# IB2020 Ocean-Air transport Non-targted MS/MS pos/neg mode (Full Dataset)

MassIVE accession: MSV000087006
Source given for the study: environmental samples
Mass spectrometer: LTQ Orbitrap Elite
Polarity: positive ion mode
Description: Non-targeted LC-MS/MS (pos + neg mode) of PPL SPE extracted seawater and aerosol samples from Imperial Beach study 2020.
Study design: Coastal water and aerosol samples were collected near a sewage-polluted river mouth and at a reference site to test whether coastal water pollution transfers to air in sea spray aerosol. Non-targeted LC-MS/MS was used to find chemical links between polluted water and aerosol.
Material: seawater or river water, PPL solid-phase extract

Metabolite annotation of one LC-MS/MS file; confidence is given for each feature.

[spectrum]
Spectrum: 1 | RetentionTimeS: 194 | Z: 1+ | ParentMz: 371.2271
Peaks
87.0436 4
89.0591 100 [C4H9O2+]
90.0623 4
107.0697 6 [C4H11O3+]
133.0853 80 [C6H13O3+]
134.0886 4
177.1115 13 [C8H17O4+ (C8H18O5 lost)]
Call: The ion is C16H35O9+. Likely class: Organooxygen compounds. Confidence 0.99.

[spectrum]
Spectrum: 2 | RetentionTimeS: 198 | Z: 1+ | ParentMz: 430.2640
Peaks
87.0436 33 [C4H7O2+]
89.0592 51 [C4H9O2+]
103.0384 100 [C4H7O3+]
103.0747 6 [C5H11O2+]
107.0695 7 [C4H11O3+]
131.0698 22 [C6H11O3+]
133.0854 85 [C6H13O3+]
147.0644 19 [C6H11O4+]
163.0953 11 [C7H15O4+]
175.0957 14 [C8H15O4+]
177.1115 22 [C8H17O4+]
191.0901 8 [C8H15O5+]
207.1218 9 [C9H19O5+]
235.1169 7 [C10H19O6+ (C8H21NO4 lost)]
384.1480 6
385.1318 6
385.2083 12
412.1417 11
412.1951 8
413.0887 5
413.1237 8
413.1743 9
Call: Likely formula C18H36O10 ([M+NH4]+, ion C18H40NO10+). Confidence 0.92.
Structure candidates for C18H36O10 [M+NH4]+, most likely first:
CCOC(=O)COCCOCCOCCOCCOCCOCCOCCO, p=0.35
COC(=O)CCOCCOCCOCCOCCOCCOCCOCCO, p=0.13
none of these, p=0.52

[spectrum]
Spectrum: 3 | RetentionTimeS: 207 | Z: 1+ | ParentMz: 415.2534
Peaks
87.0436 5 [C4H7O2+]
89.0592 100 [C4H9O2+]
90.0624 6
107.0698 7 [C4H11O3+]
130.0858 2
131.0697 2 [C6H11O3+]
133.0854 81 [C6H13O3+]
134.0887 8
177.1116 13 [C8H17O4+]
Call: C18H38O10, [M+H]+: Nonaethylene glycol or an isomer (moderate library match). OCCOCCOCCOCCOCCOCCOCCOCCOCCO. Belongs to Organic oxygen compounds / Organooxygen compounds.

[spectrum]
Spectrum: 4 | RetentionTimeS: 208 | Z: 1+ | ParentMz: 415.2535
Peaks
87.0436 5 [C4H7O2+]
89.0592 100 [C4H9O2+]
90.0624 3
107.0697 7 [C4H11O3+]
130.0857 2
131.0697 3 [C6H11O3+]
133.0854 86 [C6H13O3+]
134.0887 4
177.1115 12 [C8H17O4+]
Call: Level 3: C18H38O10 | [M+H]+ | Nonaethylene glycol or isomer | OCCOCCOCCOCCOCCOCCOCCOCCOCCO. Belongs to Organooxygen compounds.

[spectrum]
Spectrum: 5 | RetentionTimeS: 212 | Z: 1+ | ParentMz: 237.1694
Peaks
59.0487 100 [C3H7O+ (C8H18O4 lost)]
101.0955 3
103.0748 65 [C5H11O2+ (C6H14O3 lost)]
117.0905 24 [C6H13O2+ (C5H12O3 lost)]
121.0850 5 [C5H13O3+ (C6H12O2 lost)]
124.0753 8
135.0801 3
149.0961 4 [C10H13O+ (CH12O4 lost)]
161.1166 8 [C8H17O3+ (C3H8O2 lost)]
163.0751 4
177.0904 7
179.1278 3
191.0695 6
191.1050 8
192.1017 4
195.0763 5
205.1048 20
209.0978 7
209.1318 4
219.0803 6
219.1033 8
219.1168 3
Call: Likely formula C11H24O5 ([M+H]+, ion C11H25O5+). Likely class: Organooxygen compounds. Confidence 0.90.

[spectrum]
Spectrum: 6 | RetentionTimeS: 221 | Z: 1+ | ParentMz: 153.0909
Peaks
91.0537 2
93.0693 68 [C7H9+ (C2H4O2 lost)]
95.0485 2
107.0850 3
111.0799 100 [C7H11O+ (C2H2O lost)]
125.0594 2
125.0956 3
135.0799 5 [C9H11O+ (H2O lost)]
153.0902 87 [C9H13O2+ (precursor)]
Call: The ion is C9H13O2+. Confidence 1.00.

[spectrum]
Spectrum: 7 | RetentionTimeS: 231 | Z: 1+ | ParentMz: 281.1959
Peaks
59.0487 70 [C3H7O+]
89.0592 19 [C4H9O2+ (C9H20O4 lost)]
101.0591 10 [C5H9O2+ (C8H20O4 lost)]
103.0748 100 [C5H11O2+ (C8H18O4 lost)]
107.0696 8 [C4H11O3+ (C9H18O3 lost)]
117.0904 10 [C6H13O2+ (C7H16O4 lost)]
147.1010 19 [C7H15O3+ (C6H14O3 lost)]
161.0957 6
161.1167 8 [C8H17O3+ (C5H12O3 lost)]
203.1063 5
217.0850 5
217.1213 7
221.0787 6
221.1125 5
235.0910 9
235.1104 6
236.1272 6
239.1063 5
253.1206 9
263.1042 5
263.1339 10
264.1228 8
Call: Likely formula C13H28O6 ([M+H]+, ion C13H29O6+). Likely class: Organooxygen compounds. Confidence 0.98.

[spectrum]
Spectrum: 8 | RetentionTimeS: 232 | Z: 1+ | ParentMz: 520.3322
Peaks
76.0503 3
77.0351 4
87.0438 9 [C4H7O2+]
89.0592 88 [C4H9O2+]
107.0699 8 [C4H11O3+]
133.0854 100 [C6H13O3+]
161.9255 4
177.1119 22 [C8H17O4+]
184.0730 4
192.9507 4
193.7715 4
193.9877 4
216.9563 3
239.0203 4
253.1566 4
341.6792 4
502.1781 10
Call: Best structure, with high confidence: undecaethylene glycol, OCCOCCOCCOCCOCCOCCOCCOCCOCCOCCOCCO (C22H46O12, [M+NH4]+). Likely class: Organooxygen compounds. Confidence 0.93.
Structure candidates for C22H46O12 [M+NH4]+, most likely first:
undecaethylene glycol, OCCOCCOCCOCCOCCOCCOCCOCCOCCOCCOCCO, p=0.93
none of these, p=0.07

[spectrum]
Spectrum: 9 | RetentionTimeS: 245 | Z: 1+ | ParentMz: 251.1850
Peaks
57.0325 6 [C3H5O+ (C9H22O4 lost)]
59.0481 100 [C3H7O+ (C9H20O4 lost)]
117.0904 73 [C6H13O2+ (C6H14O3 lost)]
123.0411 7
135.1010 4 [C6H15O3+ (C6H12O2 lost)]
163.0747 6
175.1320 9 [C9H19O3+ (C3H8O2 lost)]
177.0905 5
187.1112 4
191.0691 8
191.1056 9
193.0828 93
205.0853 9
205.1205 11
207.0993 4
223.0780 4
223.1114 11
223.1323 5
233.0761 6
233.1122 16
233.1301 4
234.1110 7
Call: Likely formula C12H26O5 ([M+H]+, ion C12H27O5+). Likely class: Organooxygen compounds. Confidence 0.96.
Structure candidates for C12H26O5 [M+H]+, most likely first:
Tetrapropylene glycol, CC(O)COC(C)COC(C)COC(C)CO, p=0.26
CC(O)COCC(C)OC(C)COCC(C)O, p=0.11
none of these, p=0.63

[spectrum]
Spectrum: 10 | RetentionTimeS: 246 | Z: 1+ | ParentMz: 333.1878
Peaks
315.0967 13
315.1765 48 [C14H28NaO6+ (H2O lost)]
316.0961 1
316.1805 5
333.1869 100 [C14H30NaO7+ (precursor)]
Call: Likely formula C14H30O7 ([M+Na]+, ion C14H30NaO7+). Likely class: Organooxygen compounds. This ion alone may not settle the call. Confidence 0.91.

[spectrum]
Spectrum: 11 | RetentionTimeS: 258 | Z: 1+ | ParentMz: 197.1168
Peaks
93.0693 1 [C7H9+ (C4H8O3 lost)]
107.0849 6 [C8H11+ (C3H6O3 lost)]
133.1006 5 [C10H13+ (CH2O2 + H2O lost)]
135.1162 23 [C10H15+ (CH2O3 lost)]
151.1111 2 [C10H15O+ (CH2O2 lost)]
161.0955 10 [C11H13O+ (2 H2O lost)]
179.1060 56 [C11H15O2+ (H2O lost)]
197.1165 100 [C11H17O3+ (precursor)]
Call: Level 2: Loliolide | C11H16O3 | [M+H]+ | CC1(C)CC(O)CC2(C)OC(=O)C=C12. Belongs to Benzofurans.

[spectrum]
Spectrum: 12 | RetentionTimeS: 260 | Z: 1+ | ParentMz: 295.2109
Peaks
57.0331 4
59.0487 100 [C3H7O+]
101.0591 6 [C5H9O2+ (C9H22O4 lost)]
101.0954 4
103.0747 72 [C5H11O2+ (C9H20O4 lost)]
115.0749 5 [C6H11O2+ (C8H20O4 lost)]
117.0903 37 [C6H13O2+ (C8H18O4 lost)]
121.0854 4
161.1164 11 [C8H17O3+ (C6H14O3 lost)]
168.0353 4
179.1270 4 [C8H19O4+ (C6H12O2 lost)]
231.1001 4
249.1113 3
249.1276 4
250.1431 4
253.1221 3
267.0988 3
267.1363 4
267.9577 3
277.1255 6
278.1011 3
278.1378 6
Call: Likely formula C14H30O6 ([M+H]+, ion C14H31O6+). Likely class: Organooxygen compounds. Confidence 0.98.

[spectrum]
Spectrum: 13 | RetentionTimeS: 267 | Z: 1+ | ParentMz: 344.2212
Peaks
177.1503 1
202.1582 1 [C14H20N+ (C7H10O3 lost)]
273.1296 2
282.2202 1
300.2308 23 [C20H30NO+ (CO2 lost)]
301.2339 4
327.1243 1
344.2202 100 [C21H30NO3+ (precursor)]
Call: The ion is C21H30NO3+. Confidence 1.00.
Structure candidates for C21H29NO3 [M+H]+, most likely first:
CCc1cc(CCC2(C3CCCC3)CC(=O)CC(=O)O2)cc(CC)n1, p=0.30
none of these, p=0.70

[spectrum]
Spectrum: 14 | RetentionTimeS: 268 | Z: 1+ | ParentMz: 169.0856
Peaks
81.0693 17 [C6H9+ (C3H4O3 lost)]
83.0485 2
99.0799 2
109.0642 100 [C7H9O+ (C2H4O2 lost)]
111.0434 20 [C6H7O2+ (C3H6O lost)]
123.0798 48 [C8H11O+ (CH2O2 lost)]
127.0747 18 [C7H11O2+ (C2H2O lost)]
141.0695 3
141.0904 10 [C8H13O2+ (CO lost)]
151.0747 9 [C9H11O2+ (H2O lost)]
154.0767 2
169.0855 100 [C9H13O3+ (precursor)]
Call: The ion is C9H13O3+. Confidence 1.00.

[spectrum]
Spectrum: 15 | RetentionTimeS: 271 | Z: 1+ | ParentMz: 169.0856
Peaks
81.0693 8 [C6H9+ (C3H4O3 lost)]
83.0489 1
95.0489 2
95.0847 3 [C7H11+ (C2H2O3 lost)]
99.0798 2 [C6H11O+ (C3H2O2 lost)]
109.0641 60 [C7H9O+ (C2H4O2 lost)]
109.1012 2
111.0434 16 [C6H7O2+ (C3H6O lost)]
123.0442 1
123.0797 38 [C8H11O+ (CH2O2 lost)]
127.0746 15 [C7H11O2+ (C2H2O lost)]
137.0590 5 [C8H9O2+ (CH4O lost)]
137.0962 1
141.0691 7
141.0901 8 [C8H13O2+ (CO lost)]
151.0380 3
151.0746 12 [C9H11O2+ (H2O lost)]
151.1118 2
154.0768 4
169.0863 100 [C9H13O3+ (precursor)]
Call: The ion is C9H13O3+. Confidence 1.00.

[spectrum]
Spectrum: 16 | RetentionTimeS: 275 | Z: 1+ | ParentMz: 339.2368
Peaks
59.0487 64 [C3H7O+]
87.0799 2
89.0592 41 [C4H9O2+]
101.0591 10 [C5H9O2+]
103.0748 100 [C5H11O2+]
104.0781 4
107.0698 3
115.0746 4 [C6H11O2+]
117.0905 17 [C6H13O2+]
121.0855 2
126.0907 5
147.1010 24 [C7H15O3+ (C9H20O4 lost)]
161.1166 14 [C8H17O3+ (C8H18O4 lost)]
205.1449 3
223.1517 2
247.1358 2
275.1257 3
293.1559 2
311.1685 3
322.1299 3
322.1655 3
339.2399 6 [C16H35O7+ (precursor)]
Call: Likely formula C16H34O7 ([M+H]+, ion C16H35O7+). Likely class: Organooxygen compounds. Confidence 0.95.

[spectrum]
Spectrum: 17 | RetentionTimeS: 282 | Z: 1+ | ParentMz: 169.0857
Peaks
81.0693 6 [C6H9+ (C3H4O3 lost)]
95.0485 2
109.0641 37 [C7H9O+ (C2H4O2 lost)]
111.0433 7 [C6H7O2+ (C3H6O lost)]
113.0590 2
123.0797 100 [C8H11O+ (CH2O2 lost)]
127.0746 7 [C7H11O2+ (C2H2O lost)]
137.0590 7 [C8H9O2+ (CH4O lost)]
141.0690 3
141.0902 4 [C8H13O2+ (CO lost)]
151.0746 8 [C9H11O2+ (H2O lost)]
169.0853 75 [C9H13O3+ (precursor)]
Call: The ion is C9H13O3+. Confidence 1.00.
Structure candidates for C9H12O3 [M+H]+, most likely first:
3-methyl-2-(3-oxobutyl)-2H-furan-5-one, CC(=O)CCC1OC(=O)C=C1C, p=0.09
Epoxyoxophorone, CC1(C)CC(=O)C2OC2(C)C1=O, p=0.04
2-(3-oxobutyl)cyclopentane-1,3-dione, CC(=O)CCC1C(=O)CCC1=O, p=0.03
CC(=O)CCC1=C(C)COC1=O (in silico), p=0.03
none of these, p=0.81

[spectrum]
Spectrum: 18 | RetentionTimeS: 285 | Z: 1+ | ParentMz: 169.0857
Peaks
81.0693 4 [C6H9+ (C3H4O3 lost)]
109.0642 23 [C7H9O+ (C2H4O2 lost)]
111.0434 5 [C6H7O2+ (C3H6O lost)]
113.0591 2
123.0798 100 [C8H11O+ (CH2O2 lost)]
127.0746 5 [C7H11O2+ (C2H2O lost)]
137.0590 2
141.0692 2
141.0905 2
151.0746 6 [C9H11O2+ (H2O lost)]
169.0851 62 [C9H13O3+ (precursor)]
Call: The ion is C9H13O3+. Confidence 1.00.
Structure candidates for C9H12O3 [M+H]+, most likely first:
3-methyl-2-(3-oxobutyl)-2H-furan-5-one, CC(=O)CCC1OC(=O)C=C1C, p=0.09
Epoxyoxophorone, CC1(C)CC(=O)C2OC2(C)C1=O, p=0.04
2-(3-oxobutyl)cyclopentane-1,3-dione, CC(=O)CCC1C(=O)CCC1=O, p=0.03
CC(=O)CCC1=C(C)COC1=O (in silico), p=0.03
none of these, p=0.81

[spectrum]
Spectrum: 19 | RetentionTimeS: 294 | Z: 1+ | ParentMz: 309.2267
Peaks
57.0330 5 [C3H5O+]
59.0486 100 [C3H7O+]
99.0797 4 [C6H11O+]
101.0953 3
115.0747 2
117.0903 74 [C6H13O2+ (C9H20O4 lost)]
175.1321 8 [C9H19O3+ (C6H14O3 lost)]
193.1434 2
203.1060 2
217.1210 3
231.1007 3
245.1158 3
245.1527 3
247.1295 4
249.1086 6
263.0166 3
263.1227 3
273.1478 3
291.0515 4
291.1181 4
291.1586 5
292.1523 4
Call: Likely formula C15H32O6 ([M+H]+, ion C15H33O6+). Likely class: Organooxygen compounds. Confidence 0.97.
Structure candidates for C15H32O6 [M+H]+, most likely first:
PPG (5), CC(O)COC(C)COC(C)COC(C)COC(C)CO, p=0.30
CC(O)COCC(C)OC(C)COCC(C)OC(C)CO, p=0.04
CC(O)COC(C)COCC(C)OCC(C)OCC(C)O, p=0.04
none of these, p=0.62

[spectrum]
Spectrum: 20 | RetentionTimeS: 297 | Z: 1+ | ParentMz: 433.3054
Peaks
107.0851 1
110.0959 1
138.1271 2 [C9H16N+]
150.1271 1 [C10H16N+]
156.1012 4 [C8H14NO2+]
161.1316 1 [C12H17+]
170.1167 7 [C9H16NO2+]
187.1468 1
194.1167 2 [C11H16NO2+]
196.1323 3 [C11H18NO2+]
203.1419 2 [C14H19O+]
205.1573 1
212.1274 1
214.1426 1
220.1687 1
260.1997 1 [C17H26NO+ (C8H15NO3 lost)]
306.2421 1
361.1819 2
415.2937 25 [C25H39N2O3+ (H2O lost)]
416.1725 1
416.2979 6
433.3036 100 [C25H41N2O4+ (precursor)]
Call: The ion is C25H41N2O4+. Confidence 0.99.

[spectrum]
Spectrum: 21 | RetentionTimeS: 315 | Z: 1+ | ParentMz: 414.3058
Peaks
59.0487 48 [C3H7O+]
89.0595 13 [C4H9O2+]
103.0747 80 [C5H11O2+]
115.0747 13 [C6H11O2+]
117.0905 24 [C6H13O2+]
147.1020 14
161.1166 39 [C8H17O3+]
236.1631 12
368.1483 14
382.2383 22
396.1423 16
396.1811 21
414.3001 100 [C19H44NO8+ (precursor)]
Call: The ion is C19H44NO8+. This ion alone may not settle the call. Confidence 0.92.

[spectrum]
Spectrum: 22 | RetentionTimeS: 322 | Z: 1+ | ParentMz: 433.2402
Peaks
331.2051 1
361.2181 15 [C16H34NaO7+ (C3H4O2 lost)]
362.2215 2
375.1951 1
375.2347 1
415.1727 1
416.1703 1
433.2381 100 [C19H38NaO9+ (precursor)]
Call: Likely formula C19H38O9 ([M+Na]+, ion C19H38NaO9+). Confidence 0.95.
Structure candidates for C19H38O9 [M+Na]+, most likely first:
CCCCOCCOCCOCCOCCOCCOCCOCCC(=O)O, p=0.20
none of these, p=0.80

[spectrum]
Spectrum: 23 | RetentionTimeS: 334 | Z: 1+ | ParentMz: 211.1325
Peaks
97.0643 2
107.0849 4 [C8H11+ (C4H8O3 lost)]
109.1006 3
113.0591 3
115.0748 5 [C6H11O2+ (C6H8O lost)]
119.0850 5 [C9H11+ (C3H8O3 lost)]
121.1005 3
123.0798 8 [C8H11O+ (C4H8O2 lost)]
123.1162 5 [C9H15+ (C3H4O3 lost)]
133.1006 3
135.0798 2
137.0955 2
147.1162 28 [C11H15+ (CH2O2 + H2O lost)]
149.1319 3
151.1111 100 [C10H15O+ (C2H4O2 lost)]
165.1267 14 [C11H17O+ (CH2O2 lost)]
169.0851 2
169.1213 2
175.1110 13 [C12H15O+ (2 H2O lost)]
193.1215 36 [C12H17O2+ (H2O lost)]
211.1320 21 [C12H19O3+ (precursor)]
Call: Likely formula C12H18O3 ([M+H]+, ion C12H19O3+). Confidence 0.89.
Structure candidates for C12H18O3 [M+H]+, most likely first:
Jasmonic acid, CCC=CCC1C(=O)CCC1CC(=O)O, p=0.18
CCCc1oc(CCC(=O)O)c(C)c1C (in silico), p=0.09
none of these, p=0.73

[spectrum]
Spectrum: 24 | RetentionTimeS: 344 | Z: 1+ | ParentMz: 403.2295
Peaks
229.1035 2 [C9H18NaO5+ (C9H18O3 lost)]
287.1453 3 [C12H24NaO6+ (C6H12O2 lost)]
313.1985 1 [C17H29O5+ (CH7NaO3 lost)]
314.2007 1
331.1749 1
331.2074 17 [C15H32NaO6+ (C3H4O2 lost)]
332.2106 2
339.1570 1
339.1941 1
345.1862 2 [C15H30NaO7+ (C3H6O lost)]
357.1656 1
359.1817 1
385.1634 1
385.2173 3 [C18H34NaO7+ (H2O lost)]
403.2280 100 [C18H36NaO8+ (precursor)]
Call: Likely formula C18H36O8 ([M+Na]+, ion C18H36NaO8+). Likely class: Carboxylic acids and derivatives. Confidence 0.91.
Structure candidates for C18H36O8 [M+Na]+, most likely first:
CCC(C)COCCOCCOCCOCCOCCOCCC(=O)O, p=0.30
CCCCCOCCOCCOCCOCCOCCOCCC(=O)O, p=0.23
CC(O)COC(C)COC(C)COC(C)COC(C)COCCC(=O)O, p=0.04
none of these, p=0.43

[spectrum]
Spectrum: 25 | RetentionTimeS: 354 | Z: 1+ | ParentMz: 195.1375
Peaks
85.0642 3
107.0849 2
111.0799 6 [C7H11O+ (C5H8O lost)]
119.0849 2
121.1006 17 [C9H13+ (C3H6O2 lost)]
135.1163 12 [C10H15+ (C2H4O2 lost)]
137.0954 86 [C9H13O+ (C3H6O lost)]
149.1318 7 [C11H17+ (CH2O2 lost)]
159.1161 2
177.1267 25 [C12H17O+ (H2O lost)]
195.1370 100 [C12H19O2+ (precursor)]
Call: The ion is C12H19O2+. Confidence 1.00.
